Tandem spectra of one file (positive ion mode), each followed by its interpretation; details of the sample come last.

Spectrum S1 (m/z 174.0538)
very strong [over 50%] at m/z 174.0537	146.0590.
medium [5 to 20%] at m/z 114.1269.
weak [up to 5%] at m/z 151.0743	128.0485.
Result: Ion formula C10H8NO2+; adduct and structure open. Possibly formed in the source. RT 2.6 min.
Annotated peaks: m/z 128.0485 C9H6N+ loss of CH2O2; m/z 146.0590 C9H8NO+ loss of CO; m/z 174.0537 C10H8NO2+ precursor

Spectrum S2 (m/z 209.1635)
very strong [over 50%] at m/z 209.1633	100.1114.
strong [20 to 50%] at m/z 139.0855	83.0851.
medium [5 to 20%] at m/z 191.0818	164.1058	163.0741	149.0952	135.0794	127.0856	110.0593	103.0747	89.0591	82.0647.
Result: Ion formula C12H21N2O+; adduct and structure open. RT 2.7 min.
Annotated peaks: m/z 82.0647 C5H8N+; m/z 83.0851 C6H11+; m/z 100.1114 C6H14N+; m/z 110.0593 C6H8NO+ loss of C6H13N; m/z 127.0856 C6H11N2O+ loss of C6H10; m/z 135.0794 C9H11O+ loss of C3H10N2; m/z 139.0855 C7H11N2O+ loss of C5H10; m/z 149.0952 C10H13O+ loss of C2H8N2; m/z 164.1058 C10H14NO+ loss of C2H7N; m/z 209.1633 C12H21N2O+ precursor

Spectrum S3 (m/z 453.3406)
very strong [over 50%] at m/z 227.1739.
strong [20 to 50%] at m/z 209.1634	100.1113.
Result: Ion formula C24H45N4O4+; adduct and structure open. RT 2.7 min.
Annotated peaks: m/z 100.1113 C6H14N+; m/z 209.1634 C12H21N2O+; m/z 227.1739 C12H23N2O2+

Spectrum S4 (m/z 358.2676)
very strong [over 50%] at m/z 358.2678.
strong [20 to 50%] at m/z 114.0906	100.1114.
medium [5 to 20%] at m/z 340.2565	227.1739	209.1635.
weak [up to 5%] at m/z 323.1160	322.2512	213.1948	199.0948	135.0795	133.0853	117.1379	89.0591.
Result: Likely formula C18H35N3O4 ([M+H]+, ion C18H36N3O4+). Class: Fatty Acyls. RT 2.8 min.
Annotated peaks: m/z 100.1114 C6H14N+; m/z 114.0906 C6H12NO+; m/z 117.1379 C6H17N2+; m/z 135.0795 C9H11O+; m/z 199.0948 C10H15O4+; m/z 209.1635 C12H21N2O+; m/z 213.1948 C12H25N2O+; m/z 227.1739 C12H23N2O2+; m/z 340.2565 C18H34N3O3+ loss of H2O; m/z 358.2678 C18H36N3O4+ precursor
Possible structures for C18H35N3O4 [M+H]+ (probability): 0.06 6-[6-(6-aminohexanoylamino)hexanoylamino]hexanoic acid, NCCCCCC(=O)NCCCCCC(=O)NCCCCCC(=O)O; 0.05 NCCCCCCNC(=O)CCCCC(=O)NCCCCCC(=O)O (in silico); 0.89 other

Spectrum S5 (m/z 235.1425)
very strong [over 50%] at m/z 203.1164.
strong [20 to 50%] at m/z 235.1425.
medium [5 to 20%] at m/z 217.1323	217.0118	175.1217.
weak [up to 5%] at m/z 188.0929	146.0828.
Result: Likely formula C13H18N2O2 ([M+H]+, ion C13H19N2O2+). RT 2.8 min.
Annotated peaks: m/z 175.1217 C11H15N2+ loss of C2H4O2; m/z 203.1164 C12H15N2O+ loss of CH4O; m/z 217.1323 C13H17N2O+ loss of H2O; m/z 235.1425 C13H19N2O2+ precursor

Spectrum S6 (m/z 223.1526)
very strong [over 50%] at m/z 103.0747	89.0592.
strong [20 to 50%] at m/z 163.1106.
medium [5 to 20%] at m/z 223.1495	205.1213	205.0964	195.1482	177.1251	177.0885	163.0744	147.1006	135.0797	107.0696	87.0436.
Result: Likely formula C10H22O5 ([M+H]+, ion C10H23O5+). Class: Organooxygen compounds. RT 3.0 min.
Annotated peaks: m/z 87.0436 C4H7O2+; m/z 89.0592 C4H9O2+; m/z 103.0747 C5H11O2+; m/z 107.0696 C4H11O3+; m/z 135.0797 C9H11O+ loss of CH12O4; m/z 147.1006 C7H15O3+ loss of C3H8O2
Possible structures for C10H22O5 [M+H]+ (probability): 0.08 CC(O)COC(C)COCCOCCO (in silico); 0.05 2-[2-[2-(2-hydroxyethoxy)ethoxy]propoxy]propan-1-ol, CC(CO)OCC(C)OCCOCCO; 0.04 CC(O)COCC(C)OCCOCCO (in silico); 0.83 other

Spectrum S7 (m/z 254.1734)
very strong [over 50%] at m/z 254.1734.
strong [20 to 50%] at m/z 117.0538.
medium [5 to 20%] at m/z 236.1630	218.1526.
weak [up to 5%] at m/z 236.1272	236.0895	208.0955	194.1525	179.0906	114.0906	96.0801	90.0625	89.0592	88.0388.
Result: Likely formula C14H23NO3 ([M+H]+, ion C14H24NO3+). RT 2.8 min.
Annotated peaks: m/z 88.0388 C3H6NO2+; m/z 96.0801 C6H10N+; m/z 114.0906 C6H12NO+; m/z 117.0538 C5H9O3+; m/z 194.1525 C12H20NO+ loss of C2H4O2; m/z 218.1526 C14H20NO+ loss of 2 H2O; m/z 236.1630 C14H22NO2+ loss of H2O; m/z 254.1734 C14H24NO3+ precursor

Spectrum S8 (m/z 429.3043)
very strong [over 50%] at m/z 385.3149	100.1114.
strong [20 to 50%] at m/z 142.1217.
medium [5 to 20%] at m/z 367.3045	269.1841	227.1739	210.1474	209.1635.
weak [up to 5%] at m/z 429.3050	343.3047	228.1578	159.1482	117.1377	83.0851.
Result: Likely formula C21H40N4O5 ([M+H]+, ion C21H41N4O5+). Class: Fatty Acyls. RT 2.8 min.
Annotated peaks: m/z 100.1114 C6H14N+; m/z 142.1217 C8H16NO+; m/z 159.1482 C8H19N2O+; m/z 209.1635 C12H21N2O+; m/z 210.1474 C12H20NO2+; m/z 227.1739 C12H23N2O2+; m/z 269.1841 C14H25N2O3+; m/z 367.3045 C20H39N4O2+ loss of CH2O3; m/z 385.3149 C20H41N4O3+ loss of CO2; m/z 429.3050 C21H41N4O5+ precursor

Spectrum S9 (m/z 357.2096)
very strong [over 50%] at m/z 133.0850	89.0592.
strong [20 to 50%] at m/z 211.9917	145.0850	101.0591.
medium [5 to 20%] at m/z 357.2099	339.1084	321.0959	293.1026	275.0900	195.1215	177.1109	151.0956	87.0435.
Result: Likely formula C15H32O9 ([M+H]+, ion C15H33O9+). RT 2.9 min.
Annotated peaks: m/z 87.0435 C4H7O2+; m/z 89.0592 C4H9O2+; m/z 101.0591 C5H9O2+; m/z 133.0850 C6H13O3+; m/z 145.0850 C7H13O3+; m/z 151.0956 C6H15O4+; m/z 177.1109 C8H17O4+; m/z 195.1215 C8H19O5+; m/z 357.2099 C15H33O9+ precursor

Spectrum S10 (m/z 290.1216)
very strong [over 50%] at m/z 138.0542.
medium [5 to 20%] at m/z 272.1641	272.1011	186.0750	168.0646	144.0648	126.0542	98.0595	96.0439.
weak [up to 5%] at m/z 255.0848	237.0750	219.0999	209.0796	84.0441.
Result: Ion formula C12H20NO7+; adduct and structure open. Class: Organooxygen compounds. RT 2.5 min.
Annotated peaks: m/z 96.0439 C5H6NO+; m/z 98.0595 C5H8NO+; m/z 126.0542 C6H8NO2+; m/z 138.0542 C7H8NO2+; m/z 144.0648 C6H10NO3+; m/z 168.0646 C8H10NO3+; m/z 186.0750 C8H12NO4+; m/z 237.0750 C12H13O5+ loss of 2 H2O + NH3; m/z 255.0848 C12H15O6+ loss of H2O + NH3

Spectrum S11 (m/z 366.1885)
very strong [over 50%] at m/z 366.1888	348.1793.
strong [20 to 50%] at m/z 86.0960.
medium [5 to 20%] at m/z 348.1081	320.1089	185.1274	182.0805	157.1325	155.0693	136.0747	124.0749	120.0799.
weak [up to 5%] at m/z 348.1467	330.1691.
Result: Tentative composition C19H28NO6+. RT 2.7 min.
Annotated peaks: m/z 86.0960 C5H12N+; m/z 120.0799 C8H10N+; m/z 124.0749 C7H10NO+; m/z 136.0747 C8H10NO+; m/z 155.0693 C8H11O3+; m/z 182.0805 C9H12NO3+; m/z 348.1793 C19H26NO5+ loss of H2O; m/z 366.1888 C19H28NO6+ precursor

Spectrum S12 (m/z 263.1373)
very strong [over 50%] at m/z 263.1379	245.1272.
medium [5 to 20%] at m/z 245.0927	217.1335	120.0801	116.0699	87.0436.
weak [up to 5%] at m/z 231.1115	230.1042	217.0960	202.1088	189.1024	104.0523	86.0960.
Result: Ion formula C14H19N2O3+; adduct and structure open. RT 2.5 min.
Annotated peaks: m/z 86.0960 C5H12N+; m/z 87.0436 C4H7O2+; m/z 116.0699 C5H10NO2+; m/z 120.0801 C8H10N+; m/z 231.1115 C13H15N2O2+ loss of CH4O; m/z 245.1272 C14H17N2O2+ loss of H2O; m/z 263.1379 C14H19N2O3+ precursor

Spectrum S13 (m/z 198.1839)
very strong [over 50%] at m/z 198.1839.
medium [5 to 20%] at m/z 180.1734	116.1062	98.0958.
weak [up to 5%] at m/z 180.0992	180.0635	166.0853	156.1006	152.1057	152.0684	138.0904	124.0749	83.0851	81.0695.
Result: Likely formula C12H23NO ([M+H]+, ion C12H24NO+). RT 2.9 min.
Annotated peaks: m/z 81.0695 C6H9+; m/z 83.0851 C6H11+; m/z 98.0958 C6H12N+; m/z 116.1062 C6H14NO+ loss of C6H10; m/z 180.1734 C12H22N+ loss of H2O; m/z 198.1839 C12H24NO+ precursor
Possible structures for C12H23NO [M+H]+ (probability): 0.31 2-(cyclohexylamino)cyclohexan-1-ol, OC1CCCCC1NC1CCCCC1; 0.69 other

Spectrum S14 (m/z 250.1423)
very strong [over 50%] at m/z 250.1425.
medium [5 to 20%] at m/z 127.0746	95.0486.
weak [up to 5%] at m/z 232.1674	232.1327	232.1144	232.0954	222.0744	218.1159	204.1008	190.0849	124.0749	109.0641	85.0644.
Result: Ion formula C14H20NO3+; adduct and structure open. RT 2.4 min.
Annotated peaks: m/z 85.0644 C5H9O+; m/z 95.0486 C6H7O+; m/z 109.0641 C7H9O+; m/z 124.0749 C7H10NO+; m/z 127.0746 C7H11O2+; m/z 190.0849 C11H12NO2+ loss of C3H8O; m/z 204.1008 C12H14NO2+ loss of C2H6O; m/z 218.1159 C13H16NO2+ loss of CH4O; m/z 250.1425 C14H20NO3+ precursor

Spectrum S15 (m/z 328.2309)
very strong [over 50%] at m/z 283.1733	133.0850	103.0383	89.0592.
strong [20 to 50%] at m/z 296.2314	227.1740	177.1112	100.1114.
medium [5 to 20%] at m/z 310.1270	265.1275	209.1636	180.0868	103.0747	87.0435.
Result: Ion formula C14H34NO7+; adduct and structure open. Class: Organooxygen compounds. RT 2.8 min.
Annotated peaks: m/z 87.0435 C4H7O2+; m/z 89.0592 C4H9O2+; m/z 103.0383 C4H7O3+; m/z 103.0747 C5H11O2+; m/z 133.0850 C6H13O3+; m/z 177.1112 C8H17O4+; m/z 283.1733 C12H27O7+ loss of C2H7N

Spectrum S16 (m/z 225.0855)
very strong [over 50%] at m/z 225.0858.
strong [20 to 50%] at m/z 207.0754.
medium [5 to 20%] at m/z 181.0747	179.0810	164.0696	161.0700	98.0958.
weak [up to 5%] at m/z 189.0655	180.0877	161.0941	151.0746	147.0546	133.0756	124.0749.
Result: Likely formula C10H12N2O4 ([M+H]+, ion C10H13N2O4+). RT 2.9 min.
Annotated peaks: m/z 124.0749 C7H10NO+; m/z 133.0756 C8H9N2+ loss of C2H4O4; m/z 147.0546 C8H7N2O+ loss of C2H6O3; m/z 151.0746 C9H11O2+ loss of CH2N2O2; m/z 161.0700 C9H9N2O+ loss of CH2O2 + H2O; m/z 164.0696 C9H10NO2+ loss of CH3NO2; m/z 179.0810 C9H11N2O2+ loss of CH2O2; m/z 180.0877 C9H12N2O2+•; m/z 189.0655 C10H9N2O2+ loss of 2 H2O; m/z 207.0754 C10H11N2O3+ loss of H2O; m/z 225.0858 C10H13N2O4+ precursor

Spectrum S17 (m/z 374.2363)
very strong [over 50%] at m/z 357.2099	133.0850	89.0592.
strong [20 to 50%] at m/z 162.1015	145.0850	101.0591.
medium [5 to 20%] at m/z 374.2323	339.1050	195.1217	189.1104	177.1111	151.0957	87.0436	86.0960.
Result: Likely formula C15H32O9 ([M+NH4]+, ion C15H36NO9+). Class: Glycerolipids. RT 2.9 min.
Annotated peaks: m/z 87.0436 C4H7O2+; m/z 89.0592 C4H9O2+; m/z 101.0591 C5H9O2+; m/z 133.0850 C6H13O3+; m/z 145.0850 C7H13O3+; m/z 151.0957 C6H15O4+; m/z 177.1111 C8H17O4+; m/z 189.1104 C9H17O4+; m/z 195.1217 C8H19O5+; m/z 357.2099 C15H33O9+ loss of NH3; m/z 374.2323 C15H36NO9+ precursor

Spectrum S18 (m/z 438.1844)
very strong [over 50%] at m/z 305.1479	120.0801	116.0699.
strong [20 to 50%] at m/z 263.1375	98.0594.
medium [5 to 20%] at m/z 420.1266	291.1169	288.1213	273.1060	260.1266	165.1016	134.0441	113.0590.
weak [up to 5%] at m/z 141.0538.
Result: Likely formula C20H27N3O8 ([M+H]+, ion C20H28N3O8+). Class: Peptidomimetics. RT 2.6 min.
Annotated peaks: m/z 98.0594 C5H8NO+; m/z 113.0590 C6H9O2+; m/z 116.0699 C5H10NO2+; m/z 120.0801 C8H10N+; m/z 134.0441 C4H8NO4+; m/z 141.0538 C7H9O3+; m/z 165.1016 C9H13N2O+; m/z 260.1266 C15H18NO3+; m/z 263.1375 C14H19N2O3+; m/z 273.1060 C11H17N2O6+; m/z 288.1213 C16H18NO4+; m/z 291.1169 C11H19N2O7+; m/z 305.1479 C16H21N2O4+

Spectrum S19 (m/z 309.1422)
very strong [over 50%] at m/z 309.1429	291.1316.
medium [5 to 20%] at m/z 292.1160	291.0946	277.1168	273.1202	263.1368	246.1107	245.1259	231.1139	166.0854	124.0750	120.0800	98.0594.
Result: Likely formula C15H20N2O5 ([M+H]+, ion C15H21N2O5+). RT 2.7 min.
Annotated peaks: m/z 98.0594 C5H8NO+; m/z 120.0800 C8H10N+; m/z 124.0750 C7H10NO+; m/z 166.0854 C9H12NO2+; m/z 245.1259 C14H17N2O2+ loss of CH2O2 + H2O; m/z 246.1107 C14H16NO3+ loss of CH5NO2; m/z 263.1368 C14H19N2O3+ loss of CH2O2; m/z 277.1168 C14H17N2O4+ loss of CH4O; m/z 291.1316 C15H19N2O4+ loss of H2O; m/z 292.1160 C15H18NO5+ loss of NH3; m/z 309.1429 C15H21N2O5+ precursor

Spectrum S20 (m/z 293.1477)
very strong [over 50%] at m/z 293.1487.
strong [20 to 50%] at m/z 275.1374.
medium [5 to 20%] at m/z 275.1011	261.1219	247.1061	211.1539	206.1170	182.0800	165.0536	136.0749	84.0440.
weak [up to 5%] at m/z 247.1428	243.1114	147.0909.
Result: Ion formula C15H21N2O4+; adduct and structure open. RT 2.7 min.
Annotated peaks: m/z 84.0440 C4H6NO+; m/z 136.0749 C8H10NO+; m/z 147.0909 C9H11N2+; m/z 165.0536 C9H9O3+; m/z 182.0800 C9H12NO3+; m/z 206.1170 C12H16NO2+ loss of C3H5NO2; m/z 243.1114 C14H15N2O2+ loss of CH6O2; m/z 247.1061 C13H15N2O3+ loss of C2H6O; m/z 247.1428 C14H19N2O2+ loss of CH2O2; m/z 261.1219 C14H17N2O3+ loss of CH4O; m/z 275.1374 C15H19N2O3+ loss of H2O; m/z 293.1487 C15H21N2O4+ precursor

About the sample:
Source given for the study: environmental samples
MS platform: Q Exactive
Preparation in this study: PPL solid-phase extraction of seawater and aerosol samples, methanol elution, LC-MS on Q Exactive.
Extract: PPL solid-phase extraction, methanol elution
Time: bloom 3
Material: seawater dissolved organic matter
Project: IIN - MART2018 Sea Spray Aerosol
